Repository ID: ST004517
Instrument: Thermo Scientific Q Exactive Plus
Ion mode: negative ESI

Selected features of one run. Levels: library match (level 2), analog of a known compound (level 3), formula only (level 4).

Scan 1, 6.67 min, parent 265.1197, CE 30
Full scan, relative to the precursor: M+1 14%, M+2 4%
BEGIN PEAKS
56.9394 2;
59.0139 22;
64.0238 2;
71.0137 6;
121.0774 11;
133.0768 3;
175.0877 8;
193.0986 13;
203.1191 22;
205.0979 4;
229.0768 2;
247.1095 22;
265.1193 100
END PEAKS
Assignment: Ion formula probably C13H17N2O4-. Estimated probability 0.87.
Peak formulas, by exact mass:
  59.0139: C2H3O2-
  71.0137: C3H3O2-
  121.0774: C7H9N2-
  133.0768: C8H9N2-
  175.0877: C10H11N2O- loss of C3H6O3
  193.0986: C10H13N2O2- loss of C3H4O2
  203.1191: C12H15N2O- loss of CH2O3
  205.0979: C11H13N2O2- loss of C2H4O2
  247.1095: C13H15N2O3- loss of H2O
  265.1193: precursor

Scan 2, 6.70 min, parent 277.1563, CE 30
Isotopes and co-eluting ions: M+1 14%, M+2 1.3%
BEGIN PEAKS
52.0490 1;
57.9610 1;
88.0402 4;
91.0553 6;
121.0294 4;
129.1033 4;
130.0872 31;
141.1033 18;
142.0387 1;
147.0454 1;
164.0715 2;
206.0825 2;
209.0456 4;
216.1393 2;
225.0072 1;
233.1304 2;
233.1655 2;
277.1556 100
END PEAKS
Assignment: The ion is C15H21N2O3-. Class: Carboxylic acids and derivatives. Estimated probability 1.00.
Peak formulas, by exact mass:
  88.0402: C3H6NO2-
  91.0553: C7H7-
  121.0294: C7H5O2-
  129.1033: C6H13N2O-
  130.0872: C6H12NO2-
  141.1033: C7H13N2O-
  164.0715: C9H10NO2-
  206.0825: C11H12NO3- loss of C4H9N
  216.1393: C14H18NO- loss of CH3NO2
  233.1655: C14H21N2O- loss of CO2
  277.1556: precursor

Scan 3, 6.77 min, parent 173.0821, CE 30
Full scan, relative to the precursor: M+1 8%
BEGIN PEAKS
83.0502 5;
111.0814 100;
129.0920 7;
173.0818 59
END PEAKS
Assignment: Neutral formula C8H14O4 ([M-H]-); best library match Suberic acid, SMILES OC(=O)CCCCCCC(=O)O. Lipid shorthand: FA 8:1;O2. No standard was run, so an isomer is possible. Compound class: Lipids and lipid-like molecules > Fatty Acyls.
Peak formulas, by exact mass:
  83.0502: C5H7O- loss of C3H6O3
  111.0814: C7H11O- loss of CH2O3
  129.0920: C7H13O2- loss of CO2
  173.0818: precursor
